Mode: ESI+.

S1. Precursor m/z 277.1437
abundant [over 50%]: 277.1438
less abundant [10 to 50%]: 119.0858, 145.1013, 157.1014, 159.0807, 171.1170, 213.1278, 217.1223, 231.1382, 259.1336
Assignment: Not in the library, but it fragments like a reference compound (CC(C(=O)O)=C1CCC2(C)CCC(=O)C(C)C2C1=O) offset by +12.0000 = +C. (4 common, 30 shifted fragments) Ion C16H21O4+, neutral C16H20O4. Treat the relationship as a lead only. Elutes at 6.5 min.
Assigned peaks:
119.0858: C9H11+
157.1014: C12H13+
159.0807: C11H11O+
171.1170: C13H15+
213.1278: C15H17O+
217.1223: C14H17O2+
231.1382: C15H19O2+
259.1336: C16H19O3+
277.1438: C16H21O4+ precursor

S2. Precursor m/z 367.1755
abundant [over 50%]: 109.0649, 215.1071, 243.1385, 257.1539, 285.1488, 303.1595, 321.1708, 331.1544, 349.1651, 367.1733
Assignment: Ion C19H27O7+, likely [M+H]+ of C19H26O7; structure open. Confidence 0.95. Elutes at 6.1 min.
Assigned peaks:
109.0649: C7H9O+
215.1071: C14H15O2+
243.1385: C16H19O2+
257.1539: C17H21O2+
285.1488: C18H21O3+
303.1595: C18H23O4+
321.1708: C18H25O5+
331.1544: C19H23O5+
349.1651: C19H25O6+
367.1733: C19H27O7+ precursor

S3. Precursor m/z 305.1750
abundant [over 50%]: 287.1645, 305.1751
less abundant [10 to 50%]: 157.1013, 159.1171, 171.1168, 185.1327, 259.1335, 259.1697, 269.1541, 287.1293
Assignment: The ion is C18H25O4+. Confidence 1.00. Elutes at 6.4 min.
Assigned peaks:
157.1013: C12H13+
159.1171: C12H15+
171.1168: C13H15+
185.1327: C14H17+
259.1335: C16H19O3+
259.1697: C17H23O2+
269.1541: C18H21O2+
287.1645: C18H23O3+
305.1751: C18H25O4+ precursor

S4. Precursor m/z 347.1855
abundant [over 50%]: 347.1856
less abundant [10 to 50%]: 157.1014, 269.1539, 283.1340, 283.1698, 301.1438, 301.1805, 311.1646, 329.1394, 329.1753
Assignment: The ion is C20H27O5+. Confidence 1.00. Elutes at 6.5 min.
Assigned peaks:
157.1014: C12H13+
269.1539: C18H21O2+
283.1340: C18H19O3+
283.1698: C19H23O2+
301.1438: C18H21O4+
301.1805: C19H25O3+
311.1646: C20H23O3+
329.1753: C20H25O4+
347.1856: C20H27O5+ precursor

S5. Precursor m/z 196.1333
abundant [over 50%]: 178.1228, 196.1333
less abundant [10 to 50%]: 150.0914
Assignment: The ion is C11H18NO2+. Confidence 1.00. Elutes at 6.2 min.
Assigned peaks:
150.0914: C9H12NO+
178.1228: C11H16NO+
196.1333: C11H18NO2+ precursor

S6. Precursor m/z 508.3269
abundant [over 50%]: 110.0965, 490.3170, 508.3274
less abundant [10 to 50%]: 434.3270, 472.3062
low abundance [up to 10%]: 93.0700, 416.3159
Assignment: The ion is C28H46NO7+. Confidence 1.00. Elutes at 6.3 min.
Assigned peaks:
93.0700: C7H9+
110.0965: C7H12N+
416.3159: C26H42NO3+
434.3270: C26H44NO4+
472.3062: C28H42NO5+
490.3170: C28H44NO6+
508.3274: C28H46NO7+ precursor

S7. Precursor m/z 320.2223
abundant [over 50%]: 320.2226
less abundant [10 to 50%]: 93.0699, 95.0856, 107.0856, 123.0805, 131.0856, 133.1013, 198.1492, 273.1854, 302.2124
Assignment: The ion is C19H30NO3+. Confidence 0.99. Elutes at 6.3 min.
Assigned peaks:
93.0699: C7H9+
95.0856: C7H11+
107.0856: C8H11+
123.0805: C8H11O+
131.0856: C10H11+
198.1492: C11H20NO2+
273.1854: C18H25O2+
302.2124: C19H28NO2+
320.2226: C19H30NO3+ precursor

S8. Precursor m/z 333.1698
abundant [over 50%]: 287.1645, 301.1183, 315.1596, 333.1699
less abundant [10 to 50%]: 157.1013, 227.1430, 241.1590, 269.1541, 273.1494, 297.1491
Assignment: The ion is C19H25O5+. Confidence 1.00. Elutes at 6.3 min.
Assigned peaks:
157.1013: C12H13+
227.1430: C16H19O+
241.1590: C17H21O+
269.1541: C18H21O2+
273.1494: C17H21O3+
287.1645: C18H23O3+
297.1491: C19H21O3+
315.1596: C19H23O4+
333.1699: C19H25O5+ precursor

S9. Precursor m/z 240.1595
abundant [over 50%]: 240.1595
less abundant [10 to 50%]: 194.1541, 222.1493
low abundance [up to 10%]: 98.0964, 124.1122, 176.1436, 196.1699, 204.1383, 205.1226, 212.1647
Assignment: The ion is C13H22NO3+. Confidence 1.00. Elutes at 6.3 min.
Assigned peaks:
98.0964: C6H12N+
124.1122: C8H14N+
176.1436: C12H18N+
194.1541: C12H20NO+
196.1699: C12H22NO+
204.1383: C13H18NO+
205.1226: C13H17O2+
212.1647: C12H22NO2+
222.1493: C13H20NO2+
240.1595: C13H22NO3+ precursor

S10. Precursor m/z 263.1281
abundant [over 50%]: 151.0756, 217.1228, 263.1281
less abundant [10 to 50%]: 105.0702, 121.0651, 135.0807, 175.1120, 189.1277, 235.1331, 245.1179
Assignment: The ion is C15H19O4+. Confidence 1.00. Elutes at 6.3 min.
Assigned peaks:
105.0702: C8H9+
121.0651: C8H9O+
135.0807: C9H11O+
151.0756: C9H11O2+
175.1120: C12H15O+
189.1277: C13H17O+
217.1228: C14H17O2+
235.1331: C14H19O3+
245.1179: C15H17O3+
263.1281: C15H19O4+ precursor

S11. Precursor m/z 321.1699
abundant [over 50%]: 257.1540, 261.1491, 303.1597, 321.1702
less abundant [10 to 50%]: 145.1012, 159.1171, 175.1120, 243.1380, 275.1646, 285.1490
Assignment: The ion is C18H25O5+. Confidence 1.00. Elutes at 6.5 min.
Assigned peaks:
159.1171: C12H15+
175.1120: C12H15O+
243.1380: C16H19O2+
257.1540: C17H21O2+
261.1491: C16H21O3+
275.1646: C17H23O3+
285.1490: C18H21O3+
303.1597: C18H23O4+
321.1702: C18H25O5+ precursor

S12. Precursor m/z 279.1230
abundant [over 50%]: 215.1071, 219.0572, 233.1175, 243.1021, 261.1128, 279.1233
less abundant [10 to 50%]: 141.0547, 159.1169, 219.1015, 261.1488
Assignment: The ion is C15H19O5+. Confidence 1.00. Elutes at 6.4 min.
Assigned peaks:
141.0547: C7H9O3+
159.1169: C12H15+
215.1071: C14H15O2+
219.1015: C13H15O3+
233.1175: C14H17O3+
243.1021: C15H15O3+
261.1128: C15H17O4+
279.1233: C15H19O5+ precursor

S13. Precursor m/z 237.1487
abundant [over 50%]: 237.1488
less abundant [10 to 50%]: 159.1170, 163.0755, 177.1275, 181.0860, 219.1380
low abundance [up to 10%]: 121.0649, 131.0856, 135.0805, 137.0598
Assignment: Ion C14H21O3+, likely [M+H]+ of C14H20O3; structure open. Confidence 0.90. Elutes at 6.2 min.
Assigned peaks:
121.0649: C8H9O+
131.0856: C10H11+
135.0805: C9H11O+
137.0598: C8H9O2+
159.1170: C12H15+
163.0755: C10H11O2+
177.1275: C12H17O+
181.0860: C10H13O3+
219.1380: C14H19O2+
237.1488: C14H21O3+ precursor

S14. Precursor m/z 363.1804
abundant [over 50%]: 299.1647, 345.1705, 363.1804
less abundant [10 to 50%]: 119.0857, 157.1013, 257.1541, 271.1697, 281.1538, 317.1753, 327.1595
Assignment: The ion is C20H27O6+. Confidence 1.00. Elutes at 6.3 min.
Assigned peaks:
119.0857: C9H11+
157.1013: C12H13+
257.1541: C17H21O2+
271.1697: C18H23O2+
281.1538: C19H21O2+
299.1647: C19H23O3+
317.1753: C19H25O4+
327.1595: C20H23O4+
345.1705: C20H25O5+
363.1804: C20H27O6+ precursor

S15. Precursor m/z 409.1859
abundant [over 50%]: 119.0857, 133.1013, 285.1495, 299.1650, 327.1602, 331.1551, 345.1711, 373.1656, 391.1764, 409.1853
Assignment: Ion C21H29O8+, likely [M+H]+ of C21H28O8; structure open. Class: Prenol lipids. Confidence 0.93. Elutes at 6.2 min.
Assigned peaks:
119.0857: C9H11+
285.1495: C18H21O3+
299.1650: C19H23O3+
327.1602: C20H23O4+
331.1551: C19H23O5+
345.1711: C20H25O5+
373.1656: C21H25O6+
391.1764: C21H27O7+
409.1853: C21H29O8+ precursor

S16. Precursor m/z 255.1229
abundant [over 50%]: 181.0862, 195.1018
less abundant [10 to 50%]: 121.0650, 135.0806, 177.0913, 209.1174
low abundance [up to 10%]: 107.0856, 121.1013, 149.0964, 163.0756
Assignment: Ion C13H19O5+, likely [M+H]+ of C13H18O5; structure open. Confidence 0.92. Elutes at 6.5 min.
Assigned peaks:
107.0856: C8H11+
121.0650: C8H9O+
135.0806: C9H11O+
149.0964: C10H13O+
163.0756: C10H11O2+
177.0913: C11H13O2+
181.0862: C10H13O3+
195.1018: C11H15O3+
209.1174: C12H17O3+

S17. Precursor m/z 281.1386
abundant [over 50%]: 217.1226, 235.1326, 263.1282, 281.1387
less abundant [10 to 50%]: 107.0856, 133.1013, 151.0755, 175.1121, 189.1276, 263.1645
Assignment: Ion C15H21O5+, likely [M+H]+ of C15H20O5; structure open. Confidence 0.93. Elutes at 6.4 min.
Assigned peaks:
107.0856: C8H11+
151.0755: C9H11O2+
175.1121: C12H15O+
189.1276: C13H17O+
217.1226: C14H17O2+
235.1326: C14H19O3+
263.1282: C15H19O4+
281.1387: C15H21O5+ precursor

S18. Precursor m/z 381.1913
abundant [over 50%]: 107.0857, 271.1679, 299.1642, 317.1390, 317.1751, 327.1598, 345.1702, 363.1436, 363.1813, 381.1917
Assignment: Ion C20H29O7+, likely [M+H]+ of C20H28O7; structure open. Confidence 0.92. Elutes at 6.4 min.
Assigned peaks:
107.0857: C8H11+
299.1642: C19H23O3+
317.1390: C18H21O5+
317.1751: C19H25O4+
327.1598: C20H23O4+
345.1702: C20H25O5+
363.1813: C20H27O6+
381.1917: C20H29O7+ precursor

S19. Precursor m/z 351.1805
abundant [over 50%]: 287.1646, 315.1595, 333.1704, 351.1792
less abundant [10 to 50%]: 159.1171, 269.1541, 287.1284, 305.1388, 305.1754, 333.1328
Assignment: Ion C19H27O6+, likely [M+H]+ of C19H26O6; structure open. Confidence 0.87. Elutes at 6.3 min.
Assigned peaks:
159.1171: C12H15+
269.1541: C18H21O2+
287.1284: C17H19O4+
287.1646: C18H23O3+
305.1388: C17H21O5+
305.1754: C18H25O4+
315.1595: C19H23O4+
333.1704: C19H25O5+
351.1792: C19H27O6+ precursor

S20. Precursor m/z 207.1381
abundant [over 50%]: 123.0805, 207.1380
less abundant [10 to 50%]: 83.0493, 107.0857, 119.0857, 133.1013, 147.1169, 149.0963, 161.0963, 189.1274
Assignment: The ion is C13H19O2+. Confidence 1.00. Elutes at 6.1 min.
Assigned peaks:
83.0493: C5H7O+
107.0857: C8H11+
119.0857: C9H11+
123.0805: C8H11O+
147.1169: C11H15+
149.0963: C10H13O+
161.0963: C11H13O+
189.1274: C13H17O+
207.1380: C13H19O2+ precursor

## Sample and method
Source given for the study: environmental samples
Mass spectrometer: Q Exactive
Preparation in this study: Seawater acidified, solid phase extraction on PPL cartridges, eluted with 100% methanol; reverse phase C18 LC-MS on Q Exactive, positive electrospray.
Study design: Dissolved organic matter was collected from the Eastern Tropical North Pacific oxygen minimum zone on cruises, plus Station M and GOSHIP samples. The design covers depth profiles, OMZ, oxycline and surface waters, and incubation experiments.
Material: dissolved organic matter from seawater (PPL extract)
Extract: solid phase extraction (PPL), methanol
Method: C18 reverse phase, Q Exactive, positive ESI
Title: Lab ETNP 2017 and 2018
Accession: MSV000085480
